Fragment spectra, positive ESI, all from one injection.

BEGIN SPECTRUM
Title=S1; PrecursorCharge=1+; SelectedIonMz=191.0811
56.0499 <0.016>
56.9652 <0.041>
59.0495 <0.024> C3H7O+
69.0701 <0.017>
72.0810 <0.041>
84.0808 <0.023>
84.9597 <0.058>
85.0286 <0.015>
86.0601 <0.029> C4H8NO+
86.0964 <0.124>
87.0440 <0.017>
87.0996 <0.117>
98.0599 <0.042> C5H8NO+ loss of C5H3NO
104.0528 <0.045>
105.9631 <0.020>
118.0651 <0.026> C8H8N+ loss of C2H3NO2
119.0013 <0.017>
120.0805 <0.015>
132.0476 <0.024>
132.1015 <0.016>
133.0318 <0.023>
133.1053 <0.032>
139.0516 <0.018>
144.0654 <0.060>
144.1216 <0.034>
145.0759 <0.579> C9H9N2+ loss of CH2O2
146.0601 <0.049> C9H8NO+ loss of CH3NO
146.0824 <0.041>
147.0916 <0.036> C9H11N2+ loss of CO2
150.0584 <0.020>
161.0645 <0.029>
162.0548 <0.021>
163.0277 <0.054>
173.0706 <0.038> C10H9N2O+ loss of H2O
174.0558 <0.016>
191.0813 <1.000> C10H11N2O2+ (precursor)
END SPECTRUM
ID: C10H11N2O2+; most likely C10H10N2O2 as [M+H]+. No structure assigned. Observed at 0.6 min.

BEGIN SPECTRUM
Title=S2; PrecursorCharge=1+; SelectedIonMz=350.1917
58.0530 <0.064>
81.0335 <0.060> C5H5O+
84.0444 <0.126> C4H6NO+
86.0964 <1.000> C5H12N+
96.0443 <0.073> C5H6NO+
97.0283 <0.051> C5H5O2+
110.0964 <0.126> C7H12N+
114.0549 <0.062> C5H8NO2+
117.0654 <0.056> C4H9N2O2+
126.0550 <0.047> C6H8NO2+
127.1229 <0.396> C7H15N2+
132.0655 <0.038>
144.0654 <0.064> C6H10NO3+
145.0606 <0.103> C5H9N2O3+
151.1229 <0.269> C9H15N2+
152.1069 <0.175> C9H14NO+
154.0498 <0.205> C7H8NO3+
155.1179 <0.125> C8H15N2O+
157.0607 <0.060> C6H9N2O3+
162.0761 <0.092> C6H12NO4+
164.1068 <0.311> C10H14NO+
167.1178 <0.106> C9H15N2O+
185.1283 <0.469> C9H17N2O2+
189.1232 <0.433> C8H17N2O3+
201.1231 <0.196> C9H17N2O3+
212.1274 <0.051> C11H18NO3+
213.1232 <0.564> C10H17N2O3+
230.1504 <0.398> C10H20N3O3+
254.1496 <0.161> C12H20N3O3+ loss of C2H8O4
255.1333 <0.286> C12H19N2O4+ loss of C2H9NO3
267.1334 <0.971> C13H19N2O4+ loss of CH9NO3
268.1366 <0.063>
297.1433 <0.131> C14H21N2O5+ loss of 2 H2O + NH3
315.1539 <0.163> C14H23N2O6+ loss of H2O + NH3
333.1657 <0.047> C14H25N2O7+ loss of NH3
350.1897 <0.077> C14H28N3O7+ (precursor)
END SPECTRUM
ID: Tentative composition C14H28N3O7+. Observed at 0.6 min.

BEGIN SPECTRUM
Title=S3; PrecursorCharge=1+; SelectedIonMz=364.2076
84.0444 <0.041> C4H6NO+
86.0964 <1.000> C5H12N+
87.0996 <0.028>
96.0442 <0.048> C5H6NO+
113.0709 <0.026>
114.0549 <0.065> C5H8NO2+
122.0599 <0.101> C7H8NO+
126.0550 <0.027>
127.1229 <0.142> C7H15N2+
132.0654 <0.040> C5H10NO3+
132.1018 <0.046> C6H14NO2+
144.0654 <0.043> C6H10NO3+
151.1228 <0.059> C9H15N2+
152.1067 <0.029>
154.0860 <0.040> C8H12NO2+
159.0763 <0.084> C6H11N2O3+
162.0759 <0.027>
164.1069 <0.130> C10H14NO+
168.0655 <0.067> C8H10NO3+
170.0810 <0.027>
188.0916 <0.027>
199.1438 <0.072> C10H19N2O2+
203.1389 <0.147> C9H19N2O3+
210.1124 <0.057>
212.1281 <0.030>
215.1390 <0.369> C10H19N2O3+
227.1390 <0.069> C11H19N2O3+
230.1387 <0.025>
235.1440 <0.073> C13H19N2O2+
244.1653 <0.093> C11H22N3O3+
269.1488 <0.034>
281.1489 <0.649> C14H21N2O4+ loss of CH9NO3
311.1591 <0.075> C15H23N2O5+ loss of 2 H2O + NH3
329.1701 <0.109> C15H25N2O6+ loss of H2O + NH3
347.1818 <0.029>
364.2083 <0.039> C15H30N3O7+ (precursor)
END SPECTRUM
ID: Tentative composition C15H30N3O7+. Observed at 0.6 min.

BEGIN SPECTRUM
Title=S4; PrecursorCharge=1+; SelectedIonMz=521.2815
72.0810 <0.095> C4H10N+
86.0964 <0.712> C5H12N+
96.0443 <0.075> C5H6NO+
126.0549 <0.108> C6H8NO2+
133.0606 <0.292> C4H9N2O3+
141.1018 <0.076> C7H13N2O+
164.1069 <0.673> C10H14NO+
178.1223 <0.150> C11H16NO+
194.1174 <0.722> C11H16NO2+
196.1330 <0.298> C11H18NO2+
199.1802 <0.187> C11H23N2O+
209.1284 <0.073> C11H17N2O2+
212.1279 <0.521> C11H18NO3+
221.1284 <0.089> C12H17N2O2+
227.1751 <0.150> C12H23N2O2+
230.1385 <1.000> C11H20NO4+
231.1412 <0.073>
248.1486 <0.117> C11H22NO5+
251.1752 <0.091> C14H23N2O2+
261.1952 <0.093> C16H25N2O+
277.1905 <0.866> C16H25N2O2+
279.2056 <0.118> C16H27N2O2+
289.1903 <0.183>
305.1850 <0.361>
307.2006 <0.681> C17H27N2O3+
317.1851 <0.244>
321.1640 <0.082>
324.1545 <0.104>
325.2114 <0.269> C17H29N2O4+
335.1960 <0.388>
343.2221 <0.087> C17H31N2O5+
353.2083 <0.074> C18H29N2O5+
354.1667 <0.075>
437.2389 <0.443>
449.2398 <0.229>
467.2496 <0.358> C22H35N4O7+ loss of 3 H2O
END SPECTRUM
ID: C22H41N4O10+; most likely C22H40N4O10 as [M+H]+. No structure assigned. Class: Carboxylic acids and derivatives. Observed at 0.7 min.

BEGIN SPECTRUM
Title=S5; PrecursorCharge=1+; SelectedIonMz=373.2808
72.0810 <0.020>
84.0809 <0.025>
86.0964 <0.269> C5H12N+
89.0597 <0.034>
105.0698 <0.116> C8H9+
122.0963 <0.164> C8H12N+
128.1069 <0.283> C7H14NO+
145.1335 <0.327> C7H17N2O+
169.1333 <0.043> C9H17N2O+
187.1440 <1.000> C9H19N2O2+
187.1793 <0.074>
188.1477 <0.038>
END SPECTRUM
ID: Ion formula C18H37N4O4+; adduct and structure open. Class: Carboxylic acids and derivatives. Observed at 0.7 min.

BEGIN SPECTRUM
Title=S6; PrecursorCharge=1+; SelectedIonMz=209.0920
145.0759 <0.381> C9H9N2+ loss of CH2O2 + H2O
146.0836 <0.025>
147.0916 <0.022>
191.0813 <1.000> C10H11N2O2+ loss of H2O
192.0849 <0.062>
203.9382 <0.022>
209.0923 <0.020> C10H13N2O3+ (precursor)
END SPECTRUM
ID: C10H13N2O3+; most likely C10H12N2O3 as [M+H]+. No structure assigned. Observed at 0.8 min.

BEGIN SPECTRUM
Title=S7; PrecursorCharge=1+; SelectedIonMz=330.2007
69.0704 <0.024>
70.0654 <0.244> C4H8N+
72.0810 <0.120> C4H10N+
74.0602 <0.062> C3H8NO+
84.0808 <0.078> C5H10N+
86.0965 <0.614> C5H12N+
89.0597 <0.067> C4H9O2+
116.0706 <1.000> C5H10NO2+
117.0738 <0.026>
120.0654 <0.022>
125.1073 <0.026>
127.0865 <0.025>
129.1021 <0.080> C6H13N2O+
133.0857 <0.042>
141.1021 <0.054> C7H13N2O+
142.1226 <0.167> C8H16NO+
152.1071 <0.038>
164.1070 <0.038>
169.0970 <0.045> C8H13N2O2+
169.1329 <0.025>
175.1191 <0.028>
186.1237 <0.109> C8H16N3O2+
187.1439 <0.263> C9H19N2O2+
209.1261 <0.047>
211.1078 <0.042> C10H15N2O3+
214.1188 <0.025>
215.1392 <0.212> C10H19N2O3+
217.1183 <0.144> C9H17N2O4+
227.1024 <0.051> C10H15N2O4+
261.0542 <0.028>
281.1499 <0.036>
312.1549 <0.044>
312.1969 <0.034>
330.2039 <0.025> C15H28N3O5+ (precursor)
END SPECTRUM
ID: C15H28N3O5+; most likely C15H27N3O5 as [M+H]+. No structure assigned. Class: Carboxylic acids and derivatives. Observed at 0.8 min.
Possible structures for C15H27N3O5 [M+H]+ (probability): Ile-Thr-Pro, CCC(C)C(N)C(=O)NC(C(=O)N1CCCC1C(=O)O)C(C)O, p=0.09 | Leu-Thr-Pro, CC(C)CC(N)C(=O)NC(C(=O)N1CCCC1C(=O)O)C(C)O, p=0.07 | none of these, p=0.84

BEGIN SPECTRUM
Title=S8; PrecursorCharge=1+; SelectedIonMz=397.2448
70.0654 <0.438> C4H8N+
86.0964 <0.110> C5H12N+
116.0705 <0.168> C5H10NO2+
145.1335 <0.069> C7H17N2O+
157.1336 <0.087> C8H17N2O+
159.1491 <0.058> C8H19N2O+
175.1231 <0.032>
213.1233 <1.000> C10H17N2O3+
214.1266 <0.050>
END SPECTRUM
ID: C19H33N4O5+; most likely C19H32N4O5 as [M+H]+. No structure assigned. Class: Polypeptides. Observed at 0.8 min.
Possible structures for C19H32N4O5 [M+H]+ (probability): CC(C)CC(NC(=O)C(C)N)C(=O)N1CCCC1C(=O)N1CCCC1C(=O)O (in silico), p=0.09 | CCC(C)C(NC(=O)C(C)N)C(=O)N1CCCC1C(=O)N1CCCC1C(=O)O (in silico), p=0.07 | CC(C)CC(N)C(=O)NC(C)C(=O)N1CCCC1C(=O)N1CCCC1C(=O)O (in silico), p=0.03 | none of these, p=0.81

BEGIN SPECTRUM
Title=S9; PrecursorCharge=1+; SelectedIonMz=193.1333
56.0499 <0.021>
56.9652 <0.020>
69.0702 <0.048> C5H9+
70.0654 <0.038>
81.0336 <0.020>
84.0808 <0.108> C5H10N+
84.9597 <0.037>
86.0965 <0.056> C5H12N+
87.0441 <0.097>
94.0651 <0.025>
97.0648 <0.063> C6H9O+ loss of C5H8N2
97.0759 <0.041> C5H9N2+ loss of C6H8O
98.0600 <0.087> C5H8NO+ loss of C6H9N
104.0527 <0.034>
120.0808 <0.033>
135.0439 <0.040>
137.1073 <0.060> C8H13N2+ loss of C3H4O
144.0656 <0.035>
148.1120 <1.000> C10H14N+ loss of CH3NO
149.1155 <0.057>
175.1229 <0.660> C11H15N2+ loss of H2O
176.1069 <0.260> C11H14NO+ loss of NH3
176.1257 <0.044>
193.1334 <0.239> C11H17N2O+ (precursor)
END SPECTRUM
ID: Ion formula C11H17N2O+; adduct and structure open. Observed at 0.9 min.

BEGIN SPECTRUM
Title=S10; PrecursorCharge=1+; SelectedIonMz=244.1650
56.9652 <0.070>
58.0530 <0.143>
69.0338 <0.072> C4H5O+
70.0654 <0.622> C4H8N+
72.0810 <0.419> C4H10N+
81.0335 <0.068> C5H5O+
84.0809 <1.000> C5H10N+
84.9596 <0.084>
86.0965 <0.787> C5H12N+
89.1072 <0.123> C4H13N2+
101.1073 <0.095> C5H13N2+
110.0963 <0.199> C7H12N+
114.0662 <0.270> C4H8N3O+
114.0912 <0.113> C6H12NO+
116.0705 <0.457> C5H10NO2+
127.0388 <0.105> C6H7O3+
127.1229 <0.944> C7H15N2+
128.1069 <0.203> C7H14NO+
129.1021 <0.311> C6H13N2O+
130.0864 <0.063> C6H12NO2+
131.0815 <0.074> C5H11N2O2+
131.1179 <0.244> C6H15N2O+
145.1335 <0.151> C7H17N2O+ loss of C4H5NO2
147.1125 <0.095> C6H15N2O2+ loss of C5H7NO
155.1178 <0.114> C8H15N2O+ loss of C3H7NO2
181.1334 <0.190> C10H17N2O+ loss of CH5NO2
193.0972 <0.091>
199.1440 <0.230> C10H19N2O2+ loss of CH3NO
207.1129 <0.167>
216.0540 <0.068>
225.1602 <0.130>
226.0689 <0.072>
227.1391 <0.215> C11H19N2O3+ loss of NH3
234.0649 <0.072>
239.0262 <0.152>
244.1653 <0.238> C11H22N3O3+ (precursor)
END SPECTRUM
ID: C11H22N3O3+; most likely C11H21N3O3 as [M+H]+. No structure assigned. Class: Carboxylic acids and derivatives. Observed at 0.9 min.

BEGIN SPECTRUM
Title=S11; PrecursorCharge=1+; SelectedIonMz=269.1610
70.0654 <0.035> C4H8N+
72.0447 <0.028>
72.0810 <0.070> C4H10N+
74.0603 <0.024>
83.0604 <0.027> C4H7N2+
84.0808 <0.075> C5H10N+
84.9599 <0.020>
86.0964 <0.158> C5H12N+
87.0441 <0.068>
89.0597 <0.086>
101.0597 <0.021>
103.0390 <0.121> C4H7O3+
110.0713 <1.000> C5H8N3+
111.0744 <0.027>
116.0706 <0.021>
120.0807 <0.022> C8H10N+
121.0648 <0.066>
121.0857 <0.043>
130.0865 <0.020>
131.0701 <0.037>
133.0858 <0.069>
138.0662 <0.044> C6H8N3O+
151.1229 <0.056>
152.1071 <0.125>
156.0768 <0.216> C6H10N3O2+
169.0972 <0.027>
175.1188 <0.022>
178.1339 <0.036> C10H16N3+ loss of C2H5NO3
180.1020 <0.066>
197.1288 <0.023>
207.1233 <0.043>
223.1559 <0.108> C11H19N4O+ loss of CH2O2
251.1489 <0.093>
253.1279 <0.049>
269.1573 <0.157>
END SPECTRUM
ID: [M+H]+ of C12H20N4O3. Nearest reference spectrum Histidinyl-Isoleucine, CCC(C)C(NC(=O)C(N)Cc1cnc[nH]1)C(=O)O; the fit is partial, so an isomer is as likely. The spectrum does not separate it from Histidinyl-Leucine (CC(C)CC(NC(=O)C(N)Cc1c[nH]cn1)C(=O)O). Belongs to Carboxylic acids and derivatives. Observed at 0.9 min.

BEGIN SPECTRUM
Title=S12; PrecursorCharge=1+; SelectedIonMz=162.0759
56.0499 <0.065> C3H6N+
56.9652 <0.078>
57.0339 <0.039>
60.0448 <0.433> C2H6NO+
60.0560 <0.073>
61.0110 <0.105>
61.0288 <0.045> C2H5O2+
68.0497 <0.043> C4H6N+ loss of C2H6O4
69.0338 <0.098> C4H5O+ loss of C2H7NO3
70.0654 <0.170> C4H8N+ loss of C2H4O4
72.0446 <1.000> C3H6NO+ loss of C3H6O3
75.0264 <0.085>
84.0444 <0.575> C4H6NO+ loss of C2H6O3
84.9597 <0.494>
85.0284 <0.284> C4H5O2+ loss of C2H7NO2
86.0601 <0.046> C4H8NO+ loss of C2H4O3
96.0443 <0.123> C5H6NO+ loss of CH6O3
97.0284 <0.135> C5H5O2+ loss of CH7NO2
98.0600 <0.147> C5H8NO+ loss of CH2O2 + H2O
102.0548 <0.048> C4H8NO2+ loss of C2H4O2
102.9702 <0.118>
103.0542 <0.051>
104.0304 <0.035>
114.0549 <0.073> C5H8NO2+ loss of CH4O2
116.0705 <0.075> C5H10NO2+ loss of CH2O2
117.0383 <0.037>
120.0807 <0.395>
120.9806 <0.042>
126.0438 <0.122>
126.0549 <0.156> C6H8NO2+ loss of 2 H2O
127.0388 <0.071> C6H7O3+ loss of H2O + NH3
139.0514 <0.254>
139.9820 <0.068>
143.9967 <0.039>
144.0654 <0.215> C6H10NO3+ loss of H2O
162.0762 <0.562> C6H12NO4+ (precursor)
END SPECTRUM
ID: Ion formula C6H12NO4+; adduct and structure open. Class: Organooxygen compounds. Observed at 1.0 min.

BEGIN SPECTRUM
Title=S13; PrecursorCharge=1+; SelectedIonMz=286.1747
70.0654 <0.163> C4H8N+
72.0810 <0.159>
86.0965 <0.202>
87.0441 <0.115>
89.0597 <0.049>
116.0705 <1.000> C5H10NO2+
117.0739 <0.029>
127.0864 <0.035> C6H11N2O+
131.0702 <0.026>
133.0859 <0.023>
143.1179 <0.160> C7H15N2O+
167.1156 <0.024>
171.1128 <0.077> C8H15N2O2+
173.0920 <0.330> C7H13N2O3+
187.1076 <0.045>
END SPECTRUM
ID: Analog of H-Gly-Gly-Pro-OH (NCC(=O)NCC(=O)N1CCCC1C(=O)O); mass difference +56.0626, +C4H8. (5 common, 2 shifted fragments) Likely C13H23N3O4, observed as [M+H]+. The scaffold is a hypothesis. Observed at 1.0 min.

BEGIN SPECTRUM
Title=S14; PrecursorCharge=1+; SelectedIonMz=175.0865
60.0560 <0.056>
70.0654 <0.078> C4H8N+
84.9598 <0.041>
116.0705 <0.059>
118.0650 <0.739> C8H8N+ loss of C2H3NO
119.0685 <0.039>
130.0651 <0.413> C9H8N+ loss of CH3NO
130.0974 <0.025>
131.0685 <0.022>
148.1120 <0.609>
149.1156 <0.031>
156.0681 <0.022>
157.0760 <1.000> C10H9N2+ loss of H2O
158.0600 <0.327> C10H8NO+ loss of NH3
158.0797 <0.064>
159.0637 <0.021>
175.0869 <0.088> C10H11N2O+ (precursor)
END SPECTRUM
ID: Ion formula C10H11N2O+; adduct and structure open. Observed at 1.0 min.

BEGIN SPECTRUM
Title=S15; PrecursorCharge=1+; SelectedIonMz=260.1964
69.0338 <0.135>
70.0654 <0.264> C4H8N+
81.0336 <0.026>
84.0444 <0.040> C4H6NO+
84.0808 <1.000> C5H10N+
85.0285 <0.086>
85.0840 <0.022>
86.0964 <0.308> C5H12N+
97.0284 <0.051>
99.0441 <0.031>
101.1072 <0.046> C5H13N2+
112.0393 <0.026>
116.0705 <0.262> C5H10NO2+
127.0389 <0.120>
129.1021 <0.619> C6H13N2O+
130.0499 <0.036> C5H8NO3+
130.0862 <0.093> C6H12NO2+
130.1061 <0.029>
132.1018 <0.057> C6H14NO2+
143.0577 <0.043>
147.0763 <0.042> C5H11N2O3+
147.1127 <0.184> C6H15N2O2+
157.0971 <0.069>
183.1127 <0.037>
191.0225 <0.028>
197.1648 <0.026> C11H21N2O+ loss of CH5NO2
207.1130 <0.038>
218.1338 <0.202>
233.1392 <0.036>
242.1447 <0.071>
242.1858 <0.081> C12H24N3O2+ loss of H2O
243.1698 <0.109> C12H23N2O3+ loss of NH3
244.1655 <0.023>
251.1493 <0.021>
260.1966 <0.199> C12H26N3O3+ (precursor)
END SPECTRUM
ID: Tentative: Lysyl-Isoleucine (C12H25N3O3, [M+H]+), CCC(C)C(NC(=O)C(N)CCCCN)C(=O)O, or a close isomer. Could also be isoleucyl-lysine (CCC(C)C(N)C(=O)NC(CCCCN)C(=O)O). Belongs to Organic acids and derivatives > Carboxylic acids and derivatives. Observed at 1.0 min.

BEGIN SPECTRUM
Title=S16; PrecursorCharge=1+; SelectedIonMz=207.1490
72.0810 <0.449> C4H10N+
91.0541 <0.162> C7H7+
120.0807 <0.146> C8H10N+ loss of C4H9NO
136.0757 <0.029>
147.0634 <0.044>
148.0757 <0.031>
189.0740 <0.064>
190.1225 <1.000> C12H16NO+ loss of NH3
191.1259 <0.063>
207.1491 <0.257> C12H19N2O+ (precursor)
END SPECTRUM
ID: Ion formula C12H19N2O+; adduct and structure open. Class: Benzene and substituted derivatives. Observed at 1.1 min.

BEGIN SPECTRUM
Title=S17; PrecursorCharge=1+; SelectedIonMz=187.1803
57.0703 <0.067> C4H9+
69.0702 <0.032>
84.0444 <0.044> C4H6NO+
84.0808 <0.022>
84.9597 <0.054>
85.0648 <0.071> C5H9O+
86.0965 <1.000> C5H12N+
87.0998 <0.030>
103.1229 <0.073> C5H15N2+ loss of C5H8O
114.0913 <0.062> C6H12NO+ loss of C4H11N
118.0650 <0.134>
126.0549 <0.078>
128.1069 <0.096> C7H14NO+ loss of C3H9N
144.0807 <0.116>
145.1335 <0.112> C7H17N2O+ loss of C3H6
146.0600 <0.607>
170.0600 <0.045>
170.1539 <0.327> C10H20NO+ loss of NH3
187.1803 <0.417> C10H23N2O+ (precursor)
END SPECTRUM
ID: C10H23N2O+; most likely C10H22N2O as [M+H]+. No structure assigned. Class: Carboximidic acids and derivatives. Observed at 1.1 min.
Possible structures for C10H22N2O [M+H]+ (probability): C5:0 Cadaverine, CCCCC(=O)NCCCCCN (in silico), p=0.08 | N-(5-aminopentyl)-3-methylbutanamide, CC(C)CC(=O)NCCCCCN (in silico), p=0.04 | none of these, p=0.88

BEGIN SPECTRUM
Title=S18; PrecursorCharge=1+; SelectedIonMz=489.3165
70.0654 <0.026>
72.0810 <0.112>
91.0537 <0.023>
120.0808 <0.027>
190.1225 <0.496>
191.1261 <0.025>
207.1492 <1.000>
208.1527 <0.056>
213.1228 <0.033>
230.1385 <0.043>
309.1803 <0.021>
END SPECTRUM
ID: Unassigned. Observed at 1.1 min.

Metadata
Species: Homo sapiens
Mass spectrometer: Q Exactive
Study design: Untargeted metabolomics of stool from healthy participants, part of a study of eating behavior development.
Material: stool
Method: C18 RP-UHPLC, Q Exactive, positive mode
Clinical group: healthy
Extract: ethanol-water (9:1)
Dataset: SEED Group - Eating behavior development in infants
Tags: Metabolomics
Accession: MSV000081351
